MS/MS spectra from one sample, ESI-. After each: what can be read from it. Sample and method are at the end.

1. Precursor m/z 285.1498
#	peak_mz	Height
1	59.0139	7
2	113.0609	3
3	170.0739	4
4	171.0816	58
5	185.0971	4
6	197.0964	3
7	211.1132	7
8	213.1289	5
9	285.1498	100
Composition C18H21O3-; not identified further. Confidence 0.99. CE 27.5.
Peaks:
- 59.0139 C2H3O2-
- 113.0609 C6H9O2- (C12H12O lost)
- 171.0816 C12H11O- (C6H10O2 lost)
- 185.0971 C13H13O- (C5H8O2 lost)
- 197.0964 C14H13O- (C4H8O2 lost)
- 211.1132 C15H15O- (C3H6O2 lost)
- 213.1289 C15H17O- (C3H4O2 lost)
- 285.1498 precursor

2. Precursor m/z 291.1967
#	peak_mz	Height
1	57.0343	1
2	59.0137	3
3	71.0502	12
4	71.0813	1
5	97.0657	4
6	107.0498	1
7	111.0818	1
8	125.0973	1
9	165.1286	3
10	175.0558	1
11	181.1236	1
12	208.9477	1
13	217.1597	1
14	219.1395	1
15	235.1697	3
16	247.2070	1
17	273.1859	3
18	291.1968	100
Composition C18H27O3-; not identified further. Confidence 1.00. CE 27.5.
Peaks:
- 57.0343 C3H5O-
- 59.0137 C2H3O2-
- 71.0502 C4H7O-
- 97.0657 C6H9O- (C12H18O2 lost)
- 107.0498 C7H7O- (C11H20O2 lost)
- 111.0818 C7H11O- (C11H16O2 lost)
- 125.0973 C8H13O- (C10H14O2 lost)
- 165.1286 C11H17O- (C7H10O2 lost)
- 181.1236 C11H17O2- (C7H10O lost)
- 217.1597 C15H21O- (C3H6O2 lost)
- 219.1395 C14H19O2- (C4H8O lost)
- 235.1697 C15H23O2- (C3H4O lost)
- 247.2070 C17H27O- (CO2 lost)
- 273.1859 C18H25O2- (H2O lost)
- 291.1968 precursor

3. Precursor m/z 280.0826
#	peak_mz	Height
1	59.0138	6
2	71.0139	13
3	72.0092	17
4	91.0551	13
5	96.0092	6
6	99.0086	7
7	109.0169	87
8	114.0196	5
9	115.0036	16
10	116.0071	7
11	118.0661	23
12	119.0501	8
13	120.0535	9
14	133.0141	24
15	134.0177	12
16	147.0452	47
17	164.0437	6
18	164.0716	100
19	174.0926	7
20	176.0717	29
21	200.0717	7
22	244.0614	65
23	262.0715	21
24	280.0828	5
C13H14NO6-; most likely C13H15NO6 as [M-H]-. No structure assigned. Confidence 0.98. CE 27.5.
Peaks:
- 59.0138 C2H3O2-
- 71.0139 C3H3O2-
- 72.0092 C2H2NO2-
- 91.0551 C7H7- (C6H7NO6 lost)
- 96.0092 C4H2NO2- (C9H12O4 lost)
- 99.0086 C4H3O3- (C9H11NO3 lost)
- 109.0169 C5H3NO2-•
- 114.0196 C4H4NO3- (C9H10O3 lost)
- 115.0036 C4H3O4- (C9H11NO2 lost)
- 118.0661 C8H8N- (C5H6O6 lost)
- 119.0501 C8H7O- (C5H7NO5 lost)
- 133.0141 C4H5O5- (C9H9NO lost)
- 147.0452 C9H7O2- (C4H7NO4 lost)
- 164.0716 C9H10NO2- (C4H4O4 lost)
- 174.0926 C11H12NO- (C2H2O5 lost)
- 176.0717 C10H10NO2- (C3H4O4 lost)
- 200.0717 C12H10NO2- (CH4O4 lost)
- 244.0614 C13H10NO4- (2 H2O lost)
- 262.0715 C13H12NO5- (H2O lost)
- 280.0828 precursor
Chance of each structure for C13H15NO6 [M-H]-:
- O=C(O)CC(O)C(=O)NC(Cc1ccccc1)C(=O)O (in silico) 12%
- O=C(CC(O)C(=O)O)NC(Cc1ccccc1)C(=O)O (in silico) 7%
- none of these 81%

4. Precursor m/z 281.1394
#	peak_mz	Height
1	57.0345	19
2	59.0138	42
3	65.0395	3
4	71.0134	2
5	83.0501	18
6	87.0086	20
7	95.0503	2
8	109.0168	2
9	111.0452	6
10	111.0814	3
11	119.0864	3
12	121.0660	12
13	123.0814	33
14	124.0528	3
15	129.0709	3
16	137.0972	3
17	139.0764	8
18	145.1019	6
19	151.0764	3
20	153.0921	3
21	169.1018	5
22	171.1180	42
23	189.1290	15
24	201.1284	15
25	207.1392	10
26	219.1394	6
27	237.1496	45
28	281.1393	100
C15H21O5-; most likely C15H22O5 as [M-H]-. No structure assigned. Confidence 0.99. CE 27.5.
Peaks:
- 57.0345 C3H5O-
- 59.0138 C2H3O2-
- 65.0395 C5H5-
- 71.0134 C3H3O2-
- 83.0501 C5H7O- (C10H14O4 lost)
- 87.0086 C3H3O3- (C12H18O2 lost)
- 95.0503 C6H7O- (C9H14O4 lost)
- 111.0452 C6H7O2- (C9H14O3 lost)
- 111.0814 C7H11O- (C8H10O4 lost)
- 119.0864 C9H11- (C6H10O5 lost)
- 121.0660 C8H9O- (C7H12O4 lost)
- 123.0814 C8H11O- (C7H10O4 lost)
- 129.0709 C10H9- (C5H12O5 lost)
- 137.0972 C9H13O- (C6H8O4 lost)
- 139.0764 C8H11O2- (C7H10O3 lost)
- 145.1019 C11H13- (C4H8O5 lost)
- 151.0764 C9H11O2- (C6H10O3 lost)
- 153.0921 C9H13O2- (C6H8O3 lost)
- 169.1018 C13H13- (C2H8O5 lost)
- 171.1180 C13H15- (C2H6O5 lost)
- 189.1290 C13H17O- (C2H4O4 lost)
- 201.1284 C14H17O- (CH4O4 lost)
- 207.1392 C13H19O2- (C2H2O3 lost)
- 219.1394 C14H19O2- (CH2O3 lost)
- 237.1496 C14H21O3- (CO2 lost)
- 281.1393 precursor
Chance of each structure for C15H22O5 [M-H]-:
- CC(C=CC1(O)C2(C)COC1(C)CC(O)C2)=CC(=O)O 43%
- CC(C=CC1CC2(CO2)CC(CC(=O)O)O1)=CCCO 9%
- none of these 48%

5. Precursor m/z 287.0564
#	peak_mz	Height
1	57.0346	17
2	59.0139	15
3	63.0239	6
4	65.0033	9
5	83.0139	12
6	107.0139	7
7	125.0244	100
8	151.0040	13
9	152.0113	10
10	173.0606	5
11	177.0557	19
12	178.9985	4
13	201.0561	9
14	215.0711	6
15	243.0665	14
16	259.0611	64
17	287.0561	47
[M-H]- of Dihydrokaempferol (C15H12O6); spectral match. O=C1c2c(O)cc(O)cc2OC(c2ccc(O)cc2)C1O. CE 27.5.
Peaks:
- 57.0346 C3H5O-
- 63.0239 C5H3-
- 65.0033 C4HO-
- 83.0139 C4H3O2-
- 125.0244 C6H5O3- (C9H6O3 lost)
- 173.0606 C11H9O2- (C4H2O4 lost)
- 201.0561 C12H9O3- (C3H2O3 lost)
- 215.0711 C13H11O3- (C2O3 lost)
- 243.0665 C14H11O4- (CO2 lost)
- 259.0611 C14H11O5- (CO lost)
- 287.0561 precursor

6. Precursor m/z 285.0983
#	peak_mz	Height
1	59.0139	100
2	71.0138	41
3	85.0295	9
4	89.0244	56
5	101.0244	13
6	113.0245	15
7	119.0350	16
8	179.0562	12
C13H17O7-; most likely C13H18O7 as [M-H]-. No structure assigned. Confidence 1.00. CE 27.5.
Peaks:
- 59.0139 C2H3O2-
- 71.0138 C3H3O2-
- 85.0295 C4H5O2-
- 89.0244 C3H5O3- (C10H12O4 lost)
- 101.0244 C4H5O3- (C9H12O4 lost)
- 113.0245 C5H5O3- (C8H12O4 lost)
- 119.0350 C4H7O4- (C9H10O3 lost)
- 179.0562 C6H11O6- (C7H6O lost)
Chance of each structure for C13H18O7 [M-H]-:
- 2-hydroxybenzyl beta-d-glucopyranoside, OCC1OC(OCc2ccccc2O)C(O)C(O)C1O 19%
- OCC1OC(OCc2ccc(O)cc2)C(O)C(O)C1O 3%
- none of these 78%

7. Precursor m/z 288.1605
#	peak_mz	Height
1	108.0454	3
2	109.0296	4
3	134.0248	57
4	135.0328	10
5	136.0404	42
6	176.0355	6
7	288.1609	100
C17H22NO3-; most likely C17H23NO3 as [M-H]-. No structure assigned. Confidence 0.97. CE 27.5.
Peaks:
- 108.0454 C6H6NO- (C11H16O2 lost)
- 109.0296 C6H5O2- (C11H17NO lost)
- 134.0248 C7H4NO2- (C10H18O lost)
- 135.0328 C7H5NO2-•
- 136.0404 C7H6NO2- (C10H16O lost)
- 176.0355 C9H6NO3- (C8H16 lost)
- 288.1609 precursor

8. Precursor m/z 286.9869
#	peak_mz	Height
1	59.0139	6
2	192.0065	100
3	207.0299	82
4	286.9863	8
C10H7O8S-; most likely C10H8O8S as [M-H]-. No structure assigned. Confidence 0.99. CE 27.5.
Peaks:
- 59.0139 C2H3O2-
- 207.0299 C10H7O5- (SO3 lost)
- 286.9863 precursor

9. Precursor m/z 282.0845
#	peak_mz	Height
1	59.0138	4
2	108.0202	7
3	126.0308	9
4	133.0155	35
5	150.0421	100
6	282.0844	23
Level 2: Guanosine | C10H13N5O5 | [M-H]- | N=c1nc(O)c2ncn(C3OC(CO)C(O)C3O)c2[nH]1. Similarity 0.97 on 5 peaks. CE 27.5.
Peaks:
- 108.0202 C4H2N3O- (C6H10N2O4 lost)
- 126.0308 C4H4N3O2- (C6H8N2O3 lost)
- 150.0421 C5H4N5O- from *n1cnc2c(O)nc(=N)[nH]c21
- 282.0844 precursor

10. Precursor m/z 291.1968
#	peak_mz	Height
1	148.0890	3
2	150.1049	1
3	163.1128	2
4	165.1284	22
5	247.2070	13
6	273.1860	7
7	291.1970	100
C18H27O3-; most likely C18H28O3 as [M-H]-. No structure assigned. Class: Fatty Acyls. Confidence 0.99. CE 27.5.
Peaks:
- 148.0890 C10H12O-•
- 163.1128 C11H15O- (C7H12O2 lost)
- 165.1284 C11H17O- (C7H10O2 lost)
- 247.2070 C17H27O- (CO2 lost)
- 273.1860 C18H25O2- (H2O lost)
- 291.1970 precursor
Chance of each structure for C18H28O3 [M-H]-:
- 8-[3-oxo-2-[(E)-pent-2-enyl]cyclopenten-1-yl]octanoic acid, CCC=CCC1=C(CCCCCCCC(=O)O)CCC1=O 28%
- 10-OPDA, CCC=CCC1C=CC(=O)C1CCCCCCCC(=O)O 12%
- CCCCC=CC1CCC(=O)C1CC=CCCCC(=O)O 4%
- none of these 56%

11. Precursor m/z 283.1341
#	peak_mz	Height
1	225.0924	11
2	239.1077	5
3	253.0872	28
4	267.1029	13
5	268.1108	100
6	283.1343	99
C18H19O3-; most likely C18H20O3 as [M-H]-. No structure assigned. Confidence 0.98. CE 27.5.
Peaks:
- 225.0924 C15H13O2- (C3H6O lost)
- 239.1077 C16H15O2- (C2H4O lost)
- 253.0872 C16H13O3- (C2H6 lost)
- 267.1029 C17H15O3- (CH4 lost)
- 268.1108 C17H16O3-•
- 283.1343 precursor
Chance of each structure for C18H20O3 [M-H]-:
- CC1=C(O)C(=O)C=C2C1=CC=C1C(C)(C)C(=O)CCC21C 14%
- 3-methoxy-2,6,6,9-tetramethylbenzo[c]chromen-8-ol, COc1cc2c(cc1C)-c1cc(C)c(O)cc1C(C)(C)O2 8%
- none of these 78%

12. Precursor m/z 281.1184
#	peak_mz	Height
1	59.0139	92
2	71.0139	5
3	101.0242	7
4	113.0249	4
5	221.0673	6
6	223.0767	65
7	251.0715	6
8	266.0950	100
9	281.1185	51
C18H17O3-; most likely C18H18O3 as [M-H]-. No structure assigned. Confidence 0.99. CE 27.5.
Peaks:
- 59.0139 C2H3O2-
- 71.0139 C3H3O2-
- 101.0242 C4H5O3- (C14H12 lost)
- 113.0249 C5H5O3- (C13H12 lost)
- 223.0767 C15H11O2- (C3H6O lost)
- 251.0715 C16H11O3- (C2H6 lost)
- 266.0950 C17H14O3-•
- 281.1185 precursor
Chance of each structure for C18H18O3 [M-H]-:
- Trigohowilol A, COc1cc2c3c(cc(O)c2cc1C)C(C)(C)C(=O)C=C3 16%
- COc1c(C)c2c3c(cccc3c1C(C)=O)C(C)=C(C)O2 13%
- Stemofuran K, COc1c(C)c(O)c(C)c(-c2cc3ccccc3o2)c1C 5%
- COc1ccc2c(c1C)CCc1ccc(O)c(C(C)=O)c1-2 (in silico) 3%
- none of these 63%

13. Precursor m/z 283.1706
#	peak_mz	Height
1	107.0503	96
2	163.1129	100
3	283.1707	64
C19H23O2-; most likely C19H24O2 as [M-H]-. No structure assigned. Confidence 1.00. CE 27.5.
Peaks:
- 107.0503 C7H7O- (C12H16O lost)
- 163.1129 C11H15O- (C8H8O lost)
- 283.1707 precursor
Chance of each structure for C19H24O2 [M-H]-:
- Cc1ccc(O)c(Cc2cc(C)cc(C(C)(C)C)c2O)c1 39%
- 3-butyl-2-[(2-hydroxy-5-methylphenyl)methyl]-4-methylphenol, CCCCc1c(C)ccc(O)c1Cc1cc(C)ccc1O 3%
- none of these 58%

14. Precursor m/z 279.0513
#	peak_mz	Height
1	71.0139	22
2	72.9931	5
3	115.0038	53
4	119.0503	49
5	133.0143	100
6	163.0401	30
Composition C13H11O7-; not identified further. Confidence 1.00. CE 27.5.
Peaks:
- 71.0139 C3H3O2-
- 72.9931 C2HO3-
- 115.0038 C4H3O4- (C9H8O3 lost)
- 119.0503 C8H7O- (C5H4O6 lost)
- 133.0143 C4H5O5- (C9H6O2 lost)
- 163.0401 C9H7O3- (C4H4O4 lost)

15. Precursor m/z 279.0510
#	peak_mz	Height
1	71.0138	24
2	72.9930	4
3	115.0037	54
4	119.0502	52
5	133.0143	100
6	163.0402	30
Composition C13H11O7-; not identified further. Confidence 1.00. CE 27.5.
Peaks:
- 71.0138 C3H3O2-
- 72.9930 C2HO3-
- 115.0037 C4H3O4- (C9H8O3 lost)
- 119.0502 C8H7O- (C5H4O6 lost)
- 133.0143 C4H5O5- (C9H6O2 lost)
- 163.0402 C9H7O3- (C4H4O4 lost)

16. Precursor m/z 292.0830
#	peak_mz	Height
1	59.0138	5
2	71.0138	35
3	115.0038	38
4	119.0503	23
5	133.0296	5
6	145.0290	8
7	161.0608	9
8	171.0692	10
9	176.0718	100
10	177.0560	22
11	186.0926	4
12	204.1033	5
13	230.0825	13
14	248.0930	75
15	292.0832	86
C14H14NO6-; most likely C14H15NO6 as [M-H]-. No structure assigned. Confidence 1.00. CE 27.5.
Peaks:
- 59.0138 C2H3O2-
- 71.0138 C3H3O2-
- 115.0038 C4H3O4- (C10H11NO2 lost)
- 119.0503 C8H7O- (C6H7NO5 lost)
- 133.0296 C8H5O2- (C6H9NO4 lost)
- 145.0290 C9H5O2- (C5H9NO4 lost)
- 161.0608 C10H9O2- (C4H5NO4 lost)
- 171.0692 C11H9NO-•
- 176.0718 C10H10NO2- (C4H4O4 lost)
- 177.0560 C10H9O3- (C4H5NO3 lost)
- 186.0926 C12H12NO- (C2H2O5 lost)
- 204.1033 C12H14NO2- (C2O4 lost)
- 230.0825 C13H12NO3- (CH2O3 lost)
- 248.0930 C13H14NO4- (CO2 lost)
- 292.0832 precursor
Chance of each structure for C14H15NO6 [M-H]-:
- COc1ccc(C=CC(=O)NC(CC(=O)O)C(=O)O)cc1 (in silico) 24%
- none of these 76%

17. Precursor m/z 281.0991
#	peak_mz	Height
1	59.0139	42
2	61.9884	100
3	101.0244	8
Composition C9H17N2O8-; not identified further. Confidence 0.96. CE 27.5.
Peaks:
- 59.0139 C2H3O2-
- 101.0244 C4H5O3- (C5H12N2O5 lost)

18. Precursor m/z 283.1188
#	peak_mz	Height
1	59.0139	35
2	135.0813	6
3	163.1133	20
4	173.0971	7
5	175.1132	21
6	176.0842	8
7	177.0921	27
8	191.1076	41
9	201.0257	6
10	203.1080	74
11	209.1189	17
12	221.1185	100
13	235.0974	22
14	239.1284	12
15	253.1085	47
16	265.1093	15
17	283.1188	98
C14H19O6-; most likely C14H20O6 as [M-H]-. No structure assigned. Confidence 0.98. CE 27.5.
Peaks:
- 59.0139 C2H3O2-
- 135.0813 C9H11O- (C5H8O5 lost)
- 163.1133 C11H15O- (C3H4O5 lost)
- 173.0971 C12H13O- (C2H6O5 lost)
- 175.1132 C12H15O- (C2H4O5 lost)
- 177.0921 C11H13O2- (C3H6O4 lost)
- 191.1076 C12H15O2- (C2H4O4 lost)
- 203.1080 C13H15O2- (CH4O4 lost)
- 209.1189 C12H17O3- (C2H2O3 lost)
- 221.1185 C13H17O3- (CH2O3 lost)
- 235.0974 C13H15O4- (CH4O2 lost)
- 239.1284 C13H19O4- (CO2 lost)
- 253.1085 C13H17O5- (CH2O lost)
- 283.1188 precursor

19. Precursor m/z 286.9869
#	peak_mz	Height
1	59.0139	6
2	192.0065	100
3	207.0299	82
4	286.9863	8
C10H7O8S-; most likely C10H8O8S as [M-H]-. No structure assigned. Confidence 0.99. CE 27.5.
Peaks:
- 59.0139 C2H3O2-
- 207.0299 C10H7O5- (SO3 lost)
- 286.9863 precursor

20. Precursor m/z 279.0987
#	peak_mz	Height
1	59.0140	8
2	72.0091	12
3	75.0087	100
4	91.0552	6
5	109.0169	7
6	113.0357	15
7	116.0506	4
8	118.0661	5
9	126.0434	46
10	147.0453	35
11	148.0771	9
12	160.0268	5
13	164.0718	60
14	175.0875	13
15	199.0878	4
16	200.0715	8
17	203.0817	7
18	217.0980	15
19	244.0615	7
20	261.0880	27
[M-H]- of C13H16N2O5: Asp-Phe, NC(CC(=O)O)C(=O)NC(Cc1ccccc1)C(=O)O, or an isomer much like it. Class: Carboxylic acids and derivatives. Confidence 0.93. CE 27.5.
Peaks:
- 59.0140 C2H3O2-
- 72.0091 C2H2NO2-
- 75.0087 C2H3O3-
- 91.0552 C7H7- (C6H8N2O5 lost)
- 113.0357 C4H5N2O2- (C9H10O3 lost)
- 116.0506 C8H6N- (C5H9NO5 lost)
- 118.0661 C8H8N- (C5H7NO5 lost)
- 126.0434 C5H6N2O2-•
- 147.0453 C9H7O2- (C4H8N2O3 lost)
- 148.0771 C9H10NO- (C4H5NO4 lost)
- 164.0718 C9H10NO2- (C4H5NO3 lost)
- 175.0875 C10H11N2O- (C3H4O4 lost)
- 199.0878 C12H11N2O- (CH4O4 lost)
- 200.0715 C12H10NO2- (CH5NO3 lost)
- 203.0817 C11H11N2O2- (C2H4O3 lost)
- 217.0980 C12H13N2O2- (CH2O3 lost)
- 244.0615 C13H10NO4- (H2O + NH3 lost)
- 261.0880 C13H13N2O4- (H2O lost)
Chance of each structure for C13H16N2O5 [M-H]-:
- Asp-Phe, NC(CC(=O)O)C(=O)NC(Cc1ccccc1)C(=O)O 93%
- none of these 7%

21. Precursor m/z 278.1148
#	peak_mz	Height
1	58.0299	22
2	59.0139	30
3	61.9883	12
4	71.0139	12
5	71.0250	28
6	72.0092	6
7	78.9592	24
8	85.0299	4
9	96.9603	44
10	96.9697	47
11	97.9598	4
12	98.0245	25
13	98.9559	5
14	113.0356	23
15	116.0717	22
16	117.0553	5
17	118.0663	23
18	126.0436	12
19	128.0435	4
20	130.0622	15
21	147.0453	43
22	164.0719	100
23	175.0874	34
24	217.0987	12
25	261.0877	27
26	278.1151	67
Composition C13H16N3O4-; not identified further. Class: Carboxylic acids and derivatives. Confidence 1.00. CE 27.5.
Peaks:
- 58.0299 C2H4NO-
- 59.0139 C2H3O2-
- 71.0139 C3H3O2-
- 71.0250 C2H3N2O-
- 72.0092 C2H2NO2-
- 85.0299 C4H5O2- (C9H11N3O2 lost)
- 98.0245 C4H4NO2- (C9H12N2O2 lost)
- 113.0356 C4H5N2O2- (C9H11NO2 lost)
- 116.0717 C5H10NO2- (C8H6N2O2 lost)
- 117.0553 C5H9O3- (C8H7N3O lost)
- 118.0663 C8H8N- (C5H8N2O4 lost)
- 126.0436 C5H6N2O2-•
- 130.0622 C4H8N3O2- (C9H8O2 lost)
- 147.0453 C9H7O2- (C4H9N3O2 lost)
- 164.0719 C9H10NO2- (C4H6N2O2 lost)
- 175.0874 C10H11N2O- (C3H5NO3 lost)
- 217.0987 C12H13N2O2- (CH3NO2 lost)
- 261.0877 C13H13N2O4- (NH3 lost)
- 278.1151 precursor

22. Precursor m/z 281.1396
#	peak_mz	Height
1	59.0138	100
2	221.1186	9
Composition C15H21O5-; not identified further. Confidence 1.00. CE 27.5.
Peaks:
- 59.0138 C2H3O2-
- 221.1186 C13H17O3- (C2H4O2 lost)

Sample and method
Study organism: Manihot esculenta
MS platform: Q Exactive
Data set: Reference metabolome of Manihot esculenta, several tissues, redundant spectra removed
